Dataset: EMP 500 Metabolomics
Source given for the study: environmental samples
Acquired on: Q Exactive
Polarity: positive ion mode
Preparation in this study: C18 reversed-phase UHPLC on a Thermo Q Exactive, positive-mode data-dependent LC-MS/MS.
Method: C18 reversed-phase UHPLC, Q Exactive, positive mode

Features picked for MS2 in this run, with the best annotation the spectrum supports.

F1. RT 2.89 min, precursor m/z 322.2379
101.0599, int 100 <C5H9O2+>
83.0494, int 71 <C5H7O+>
119.0705, int 57 <C5H11O3+>
322.2376, int 36 <C19H32NO3+ precursor>
69.0339, int 34 <C4H5O+>
59.0496, int 31 <C3H7O+>
87.0443, int 24 <C4H7O2+>
187.0968, int 18
169.0862, int 18 <C9H13O3+>
55.0548, int 15 <C4H7+>
201.1126, int 12
115.0755, int 7 <C6H11O2+>
304.2264, int 6 <C19H30NO2+>
219.1232, int 6
205.1071, int 5
84.0525, int 4
57.0339, int 3
Assignment: Likely formula C19H28O3 ([M+NH4]+, ion C19H32NO3+). Estimated probability 0.84.

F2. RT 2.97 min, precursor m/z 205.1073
59.0497, int 100 <C3H7O+>
87.0443, int 83 <C4H7O2+>
101.0599, int 79 <C5H9O2+>
119.0704, int 32 <C5H11O3+>
69.0339, int 17
105.0550, int 8 <C4H9O3+>
83.0492, int 5 <C5H7O+>
55.0548, int 5 <C4H7+>
113.9640, int 4
Assignment: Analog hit: Ethylene glycol diglycidyl ether | C(COCC1CO1)OCC1CO1 | [M+H]+ | delta +30.0106 | +CH2O. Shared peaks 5, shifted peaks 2. That gives C9H16O5 ([M+H]+). The formula is firmer than the structure.

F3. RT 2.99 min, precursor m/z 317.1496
229.1338, int 100 <C14H17N2O+>
289.1544, int 56 <C16H21N2O3+>
257.1285, int 49 <C15H17N2O2+>
271.1440, int 47 <C16H19N2O2+>
299.1386, int 36 <C17H19N2O3+>
255.1493, int 12 <C16H19N2O+>
317.1509, int 12 <C17H21N2O4+ precursor>
152.0708, int 9 <C8H10NO2+>
230.1371, int 9
290.1579, int 6
243.1495, int 4 <C15H19N2O+>
134.0601, int 4 <C8H8NO+>
258.1317, int 4
300.1422, int 4
272.1502, int 4
Assignment: Ion formula C17H21N2O4+; adduct and structure open. Estimated probability 1.00.

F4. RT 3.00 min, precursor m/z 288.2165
226.1806, int 100 <C13H24NO2+>
214.0977, int 25
271.0860, int 20
229.1343, int 18
95.0858, int 15 <C7H11+>
257.1040, int 14
81.0702, int 11 <C6H9+>
180.1743, int 10 <C12H22N+>
107.0858, int 10 <C8H11+>
121.1014, int 9 <C9H13+>
88.0758, int 9 <C4H10NO+>
109.1014, int 8 <C8H13+>
235.1700, int 7 <C15H23O2+>
257.1280, int 6
171.0921, int 5
163.1488, int 5 <C12H19+>
93.0701, int 4 <C7H9+>
173.1326, int 4 <C13H17+>
Assignment: Ion formula C15H30NO4+; adduct and structure open. Estimated probability 0.96.

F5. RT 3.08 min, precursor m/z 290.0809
290.0811, int 100 <C18H12NO3+ precursor>
262.0863, int 14 <C17H12NO2+>
168.0447, int 7 <C11H6NO+>
69.0339, int 7 <C4H5O+>
272.0704, int 7 <C18H10NO2+>
234.0917, int 6 <C16H12NO+>
83.0494, int 5
101.0599, int 4
121.0286, int 3 <C7H5O2+>
87.0443, int 2
206.0967, int 2 <C15H12N+>
244.0762, int 2 <C17H10NO+>
119.0706, int 2
59.0496, int 2
263.0893, int 1
233.0832, int 1
169.0864, int 1
107.0489, int 1
Assignment: Ion formula C18H12NO3+; adduct and structure open. Estimated probability 1.00.

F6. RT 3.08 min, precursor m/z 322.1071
262.0864, int 100 <C17H12NO2+>
290.0810, int 92 <C18H12NO3+>
234.0916, int 87 <C16H12NO+>
216.0658, int 18 <C12H10NO3+>
175.0285, int 13
291.0852, int 13
263.0904, int 10
235.0956, int 9
197.0130, int 7
213.1494, int 7
101.0599, int 6 <C5H9O2+>
121.1018, int 6
107.0494, int 6 <C7H7O+>
117.0577, int 6
81.0702, int 6 <C6H9+>
83.0496, int 6 <C5H7O+>
93.0701, int 5 <C7H9+>
107.0858, int 5
Assignment: Ion formula C19H16NO4+; adduct and structure open. Estimated probability 0.95.

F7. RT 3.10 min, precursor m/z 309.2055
273.1849, int 100 <C18H25O2+>
291.1950, int 51 <C18H27O3+>
119.0858, int 34 <C9H11+>
161.0963, int 22 <C11H13O+>
245.1901, int 22
57.0340, int 20
133.1013, int 19 <C10H13+>
263.2007, int 17
105.0701, int 15 <C8H9+>
123.0805, int 14 <C8H11O+>
81.0701, int 13 <C6H9+>
274.1888, int 13
93.0699, int 13 <C7H9+>
107.0856, int 10 <C8H11+>
309.2054, int 10 <C18H29O4+ precursor>
131.0858, int 10 <C10H11+>
137.0963, int 10 <C9H13O+>
95.0857, int 9 <C7H11+>
Assignment: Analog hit: FA 18:2;O3 | [M+H-H2O]+ | delta -2.0157 | -H2. 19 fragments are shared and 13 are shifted. That gives C18H29O4+. The scaffold is a hypothesis.

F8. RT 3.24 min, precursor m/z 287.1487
83.0494, int 100 <C5H7O+>
69.0339, int 60 <C4H5O+>
101.0599, int 46 <C5H9O2+>
55.0548, int 17 <C4H7+>
87.0442, int 9 <C4H7O2+>
81.0701, int 5 <C6H9+>
169.0865, int 5 <C9H13O3+>
95.0854, int 5 <C7H11+>
69.0703, int 5 <C5H9+>
175.0160, int 5
251.2004, int 3
109.1010, int 3
Assignment: Ion formula C14H23O6+; adduct and structure open. Estimated probability 0.99.

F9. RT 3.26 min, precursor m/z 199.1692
83.0857, int 100 <C6H11+>
163.1483, int 98 <C12H19+>
107.0856, int 81 <C8H11+>
97.1013, int 76 <C7H13+>
69.0702, int 73 <C5H9+>
55.0547, int 62 <C4H7+>
81.0700, int 62 <C6H9+>
111.0442, int 59
121.1013, int 56 <C9H13+>
95.0856, int 50 <C7H11+>
128.9509, int 44
57.0704, int 40 <C4H9+>
158.1540, int 39
93.0700, int 38 <C7H9+>
97.0648, int 33 <C6H9O+>
135.1168, int 33 <C10H15+>
146.9614, int 32
181.1587, int 31 <C12H21O+>
Assignment: Ion formula C12H23O2+; adduct and structure open. Estimated probability 1.00.
Chance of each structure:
5-Dodecanolide, CCCCCCCC1CCCC(=O)O1 as [M+H]+ (0.30)
3-hydroxylauric acid, CCCCCCCCCC(O)CC(=O)O as [M+H-H2O]+ (0.03)
other (0.67)

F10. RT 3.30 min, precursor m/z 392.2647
69.0339, int 100 <C4H5O+>
115.0755, int 34 <C6H11O2+>
101.0599, int 32 <C5H9O2+>
83.0494, int 30 <C5H7O+>
87.0442, int 29 <C4H7O2+>
149.0236, int 19 <C8H5O3+>
119.0704, int 11 <C5H11O3+>
70.0372, int 10
155.0705, int 10 <C8H11O3+>
59.0497, int 10 <C3H7O+>
69.0704, int 8 <C5H9+>
55.0548, int 6 <C4H7+>
169.0862, int 6 <C9H13O3+>
97.0650, int 5 <C6H9O+>
173.0809, int 4 <C8H13O4+>
105.0547, int 4 <C4H9O3+>
102.0632, int 4
84.0528, int 4
Assignment: Likely formula C19H34O7 ([M+NH4]+, ion C19H38NO7+). Estimated probability 0.92.

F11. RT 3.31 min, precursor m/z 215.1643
95.0856, int 100 <C7H11+>
109.1013, int 45 <C8H13+>
81.0701, int 43 <C6H9+>
83.0857, int 42 <C6H11+>
69.0702, int 41 <C5H9+>
215.1654, int 35 <C12H23O3+ precursor>
151.1485, int 24 <C11H19+>
121.1015, int 22 <C9H13+>
161.1328, int 21 <C12H17+>
151.9379, int 16
67.0546, int 14 <C5H7+>
77.0058, int 13
115.0754, int 11 <C6H11O2+>
55.0547, int 11 <C4H7+>
93.0700, int 9 <C7H9+>
97.0649, int 9 <C6H9O+>
97.1014, int 9 <C7H13+>
165.1648, int 8
Assignment: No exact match. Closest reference: Dodecanedioic acid, O=C(O)CCCCCCCCCCC(=O)O ([M+H-H2O]+ 213.1485), shifted by +2.0157 (+H2). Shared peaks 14, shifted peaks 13. Ion formula C12H23O3+. Suggests two more hydrogens (a reduced form). The formula is firmer than the structure.

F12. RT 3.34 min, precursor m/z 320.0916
320.0920, int 100 <C19H14NO4+ precursor>
260.0707, int 97 <C17H10NO2+>
292.0966, int 94 <C18H14NO3+>
277.0733, int 79 <C17H11NO3+•>
306.0760, int 58 <C18H12NO4+>
288.0654, int 20 <C18H10NO3+>
278.0780, int 11
293.0998, int 11
249.0786, int 10
261.0743, int 9
232.0760, int 8 <C16H10NO+>
307.0787, int 4
188.0351, int 4
Assignment: Ion formula C19H14NO4+; adduct and structure open. Estimated probability 1.00.

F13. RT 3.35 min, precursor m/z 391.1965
69.0339, int 100 <C4H5O+>
101.0599, int 37 <C5H9O2+>
83.0494, int 34 <C5H7O+>
149.0236, int 30 <C8H5O3+>
87.0442, int 27 <C4H7O2+>
115.0755, int 27 <C6H11O2+>
243.1380, int 23 <C16H19O2+>
119.0704, int 17 <C5H11O3+>
155.0706, int 14 <C8H11O3+>
59.0497, int 9 <C3H7O+>
97.0649, int 9 <C6H9O+>
244.1419, int 8
169.0862, int 7 <C9H13O3+>
259.1342, int 7 <C16H19O3+>
205.1072, int 6 <C9H17O5+>
187.0968, int 6 <C9H15O4+>
173.0813, int 6 <C8H13O4+>
69.0702, int 6 <C5H9+>
Assignment: Likely formula C18H30O9 ([M+H]+, ion C18H31O9+). Class: Carboxylic acids and derivatives. Estimated probability 0.95.

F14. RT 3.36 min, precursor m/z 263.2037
69.0703, int 100 <C5H9+>
83.0858, int 83 <C6H11+>
245.1936, int 81 <C14H29OS+>
97.1013, int 69 <C7H13+>
263.2038, int 65 <C14H31O2S+ precursor>
55.0548, int 42 <C4H7+>
111.1170, int 34 <C8H15+>
57.0704, int 29 <C4H9+>
65.0060, int 13 <CH5OS+>
71.0859, int 10 <C5H11+>
125.1328, int 7 <C9H17+>
85.1014, int 7 <C6H13+>
246.1972, int 7
81.0702, int 7 <C6H9+>
146.0238, int 5
121.1013, int 5 <C9H13+>
95.0854, int 5 <C7H11+>
67.0546, int 4
Assignment: Likely formula C14H30O2S ([M+H]+, ion C14H31O2S+). Estimated probability 0.94.

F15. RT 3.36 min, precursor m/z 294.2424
277.2160, int 100 <C18H29O2+>
170.1179, int 73 <C9H16NO2+>
81.0701, int 69 <C6H9+>
107.0856, int 65 <C8H11+>
71.0859, int 60 <C5H11+>
67.0547, int 57 <C5H7+>
95.0857, int 56 <C7H11+>
99.0805, int 54 <C6H11O+>
93.0701, int 49 <C7H9+>
121.1013, int 46 <C9H13+>
151.1118, int 45 <C10H15O+>
109.1014, int 40 <C8H13+>
161.1327, int 38 <C12H17+>
135.1169, int 37 <C10H15+>
259.2054, int 37 <C18H27O+>
79.0545, int 35 <C6H7+>
123.1169, int 34 <C9H15+>
119.0857, int 32 <C9H11+>
Assignment: Ion formula C18H32NO2+; adduct and structure open. Estimated probability 0.93.

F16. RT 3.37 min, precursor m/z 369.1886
369.1891, int 100 <C17H30NaO7+ precursor>
269.1360, int 36 <C12H22NaO5+>
237.1100, int 27 <C11H18NaO4+>
155.0681, int 14 <C6H12NaO3+>
255.1202, int 5 <C11H20NaO5+>
337.0967, int 5
270.1399, int 2
137.0576, int 2 <C6H10NaO2+>
238.1131, int 2
156.0119, int 1
292.0594, int 1
182.0926, int 1
123.0422, int 1
180.0770, int 1
251.1252, int 1
Assignment: Likely formula C17H30O7 ([M+Na]+, ion C17H30NaO7+). Estimated probability 0.98.

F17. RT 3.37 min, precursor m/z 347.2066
115.0755, int 100 <C6H11O2+>
101.0599, int 68 <C5H9O2+>
69.0703, int 65 <C5H9+>
97.0649, int 29 <C6H9O+>
83.0494, int 24 <C5H7O+>
119.0704, int 15 <C5H11O3+>
55.0548, int 10 <C4H7+>
116.0786, int 3
Assignment: Likely formula C17H30O7 ([M+H]+, ion C17H31O7+). Estimated probability 0.97.

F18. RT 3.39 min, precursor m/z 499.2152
499.2157, int 100 <C22H36NaO11+ precursor>
295.1149, int 37 <C13H20NaO6+>
195.0631, int 19 <C8H12NaO4+>
209.0789, int 19 <C9H14NaO4+>
227.0894, int 19 <C9H16NaO5+>
381.1529, int 19
313.1256, int 17 <C13H22NaO7+>
281.0995, int 14 <C12H18NaO6+>
327.1413, int 13 <C14H24NaO7+>
413.1786, int 11 <C18H30NaO9+>
309.1303, int 8 <C14H22NaO6+>
399.1628, int 8 <C17H28NaO9+>
241.1056, int 6 <C10H18NaO5+>
395.1697, int 5
213.0737, int 4 <C8H14NaO5+>
299.1108, int 4 <C12H20NaO7+>
223.0942, int 3 <C10H16NaO4+>
141.0525, int 3 <C5H10NaO3+>
Assignment: Likely formula C22H36O11 ([M+Na]+, ion C22H36NaO11+). Estimated probability 0.97.

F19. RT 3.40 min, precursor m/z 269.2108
223.1697, int 100 <C14H23O2+>
205.1590, int 69 <C14H21O+>
95.0856, int 61 <C7H11+>
251.2010, int 53 <C16H27O2+>
251.1646, int 43
177.1640, int 36 <C13H21+>
81.0702, int 34 <C6H9+>
109.1014, int 34 <C8H13+>
121.1013, int 30 <C9H13+>
111.0442, int 28 <C6H7O2+>
135.1169, int 25 <C10H15+>
107.0857, int 24 <C8H11+>
125.0598, int 23 <C7H9O2+>
187.1483, int 22 <C14H19+>
69.0703, int 22 <C5H9+>
93.0700, int 22 <C7H9+>
149.1327, int 19 <C11H17+>
67.0546, int 18 <C5H7+>
Assignment: Ion formula C16H29O3+; adduct and structure open. Estimated probability 0.99.

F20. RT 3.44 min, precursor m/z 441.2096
441.2102, int 100 <C20H34NaO9+ precursor>
241.1051, int 28 <C10H18NaO5+>
323.1465, int 20 <C15H24NaO6+>
341.1578, int 20 <C15H26NaO7+>
227.0895, int 19 <C9H16NaO5+>
223.0946, int 18 <C10H16NaO4+>
237.1099, int 9 <C11H18NaO4+>
327.1421, int 7 <C14H24NaO7+>
141.0523, int 5 <C5H10NaO3+>
337.1623, int 5 <C16H26NaO6+>
355.1725, int 4 <C16H28NaO7+>
309.1304, int 4 <C14H22NaO6+>
290.0810, int 3
209.0786, int 3 <C9H14NaO4+>
364.1183, int 3
255.1202, int 3 <C11H20NaO5+>
304.0958, int 2
171.0227, int 2
Assignment: Likely formula C20H34O9 ([M+Na]+, ion C20H34NaO9+). Estimated probability 0.96.

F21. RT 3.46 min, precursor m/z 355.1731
355.1736, int 100 <C16H28NaO7+ precursor>
237.1100, int 29 <C11H18NaO4+>
241.1050, int 17 <C10H18NaO5+>
251.1253, int 6 <C12H20NaO4+>
223.0950, int 6 <C10H16NaO4+>
227.0900, int 5 <C9H16NaO5+>
81.0702, int 5 <C6H9+>
141.0522, int 3 <C5H10NaO3+>
95.0854, int 3 <C7H11+>
67.0547, int 3 <C5H7+>
107.0853, int 3 <C8H11+>
189.1121, int 3 <C9H17O4+>
121.1013, int 3 <C9H13+>
125.0961, int 3 <C8H13O+>
328.1076, int 2
109.1011, int 2 <C8H13+>
93.0701, int 1 <C7H9+>
133.1013, int 1 <C10H13+>
Assignment: Likely formula C16H28O7 ([M+Na]+, ion C16H28NaO7+). Estimated probability 0.94.

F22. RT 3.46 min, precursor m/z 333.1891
115.0756, int 100 <C6H11O2+>
83.0494, int 55 <C5H7O+>
101.0599, int 45 <C5H9O2+>
55.0548, int 27 <C4H7+>
133.0861, int 12 <C6H13O3+>
73.0651, int 12 <C4H9O+>
69.0703, int 12 <C5H9+>
59.0497, int 11 <C3H7O+>
129.0910, int 9 <C7H13O2+>
87.0442, int 8 <C4H7O2+>
97.0651, int 7 <C6H9O+>
69.0339, int 6 <C4H5O+>
81.0702, int 3
183.1025, int 3
95.0857, int 3
Assignment: Likely formula C16H28O7 ([M+H]+, ion C16H29O7+). Class: Fatty Acyls. Estimated probability 0.98.

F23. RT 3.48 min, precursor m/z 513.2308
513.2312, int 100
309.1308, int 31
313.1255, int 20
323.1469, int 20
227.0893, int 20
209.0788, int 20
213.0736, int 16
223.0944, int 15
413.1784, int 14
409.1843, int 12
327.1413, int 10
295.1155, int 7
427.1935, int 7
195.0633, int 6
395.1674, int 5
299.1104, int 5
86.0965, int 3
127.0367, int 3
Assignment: No confident match or formula.

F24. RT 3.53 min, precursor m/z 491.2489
83.0494, int 100 <C5H7O+>
69.0339, int 57 <C4H5O+>
101.0599, int 48 <C5H9O2+>
169.0862, int 17 <C9H13O3+>
87.0442, int 14 <C4H7O2+>
55.0548, int 10 <C4H7+>
187.0968, int 6 <C9H15O4+>
183.1019, int 6 <C10H15O3+>
155.0705, int 5 <C8H11O3+>
201.1123, int 3
105.0547, int 3
Assignment: Ion formula C23H39O11+; adduct and structure open. Estimated probability 0.97.

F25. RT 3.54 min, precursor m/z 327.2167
291.1954, int 100 <C18H27O3+>
273.1849, int 67 <C18H25O2+>
121.1013, int 55 <C9H13+>
263.2007, int 41
135.1170, int 41 <C10H15+>
81.0701, int 38 <C6H9+>
93.0700, int 35 <C7H9+>
95.0857, int 35 <C7H11+>
107.0857, int 28 <C8H11+>
67.0547, int 27 <C5H7+>
255.1743, int 24 <C18H23O+>
133.1014, int 23 <C10H13+>
147.1170, int 20 <C11H15+>
79.0545, int 18 <C6H7+>
109.1014, int 18 <C8H13+>
131.0856, int 17 <C10H11+>
119.0856, int 17 <C9H11+>
214.1808, int 16
Assignment: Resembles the [M+H-H2O]+ spectrum of FA 18:2;O3 (m/z 311.2217); the precursor differs by +O. (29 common, 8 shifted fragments) Ion formula C18H31O5+. Probably an extra oxygen (hydroxylated or oxidized form); the site is not known. The link is tentative.

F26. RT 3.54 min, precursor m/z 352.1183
292.0967, int 100 <C18H14NO3+>
320.0922, int 56 <C19H14NO4+>
277.0735, int 42 <C17H11NO3+•>
260.0705, int 35 <C17H10NO2+>
334.1086, int 15 <C20H16NO4+>
115.0754, int 9 <C6H11O2+>
319.0842, int 9
293.1004, int 8
352.1195, int 6 <C20H18NO5+ precursor>
69.0703, int 5 <C5H9+>
321.0941, int 5
83.0494, int 5 <C5H7O+>
95.0856, int 5 <C7H11+>
101.0598, int 4 <C5H9O2+>
Assignment: Ion formula C20H18NO5+; adduct and structure open. Estimated probability 1.00.

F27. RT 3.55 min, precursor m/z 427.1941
427.1944, int 100 <C19H32NaO9+ precursor>
323.1467, int 29 <C15H24NaO6+>
223.0945, int 28 <C10H16NaO4+>
227.0894, int 25 <C9H16NaO5+>
313.1255, int 13 <C13H22NaO7+>
237.1100, int 12 <C11H18NaO4+>
309.1305, int 10 <C14H22NaO6+>
209.0789, int 9 <C9H14NaO4+>
213.0737, int 9 <C8H14NaO5+>
327.1416, int 4 <C14H24NaO7+>
127.0366, int 2 <C4H8NaO3+>
324.1506, int 2
224.0985, int 2
195.0626, int 1 <C8H12NaO4+>
133.0650, int 1 <C9H9O+>
310.1342, int 1
228.0929, int 1
314.1283, int 1
Assignment: Likely formula C19H32O9 ([M+Na]+, ion C19H32NaO9+). Estimated probability 0.97.

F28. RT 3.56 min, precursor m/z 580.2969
69.0339, int 100 <C4H5O+>
83.0494, int 62 <C5H7O+>
169.0862, int 26 <C9H13O3+>
155.0705, int 26 <C8H11O3+>
87.0442, int 19 <C4H7O2+>
101.0598, int 15 <C5H9O2+>
173.0812, int 8 <C8H13O4+>
187.0966, int 6 <C9H15O4+>
55.0548, int 6 <C4H7+>
273.1336, int 5 <C13H21O6+>
183.1021, int 5 <C10H15O3+>
69.0702, int 4 <C5H9+>
105.0548, int 4
191.0912, int 3
Assignment: Likely formula C26H42O13 ([M+NH4]+, ion C26H46NO13+). Estimated probability 0.96.

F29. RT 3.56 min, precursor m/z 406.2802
115.0755, int 100 <C6H11O2+>
69.0339, int 98 <C4H5O+>
83.0494, int 84 <C5H7O+>
101.0599, int 60 <C5H9O2+>
87.0442, int 31 <C4H7O2+>
202.0502, int 23
97.0649, int 23 <C6H9O+>
69.0702, int 17 <C5H9+>
55.0548, int 14 <C4H7+>
59.0497, int 13 <C3H7O+>
169.0862, int 13 <C9H13O3+>
203.0536, int 12
119.0705, int 11 <C5H11O3+>
133.0861, int 11 <C6H13O3+>
84.0526, int 9
229.1434, int 8 <C12H21O4+>
70.0372, int 8
116.0790, int 7
Assignment: Likely formula C20H36O7 ([M+NH4]+, ion C20H40NO7+). Estimated probability 0.92.
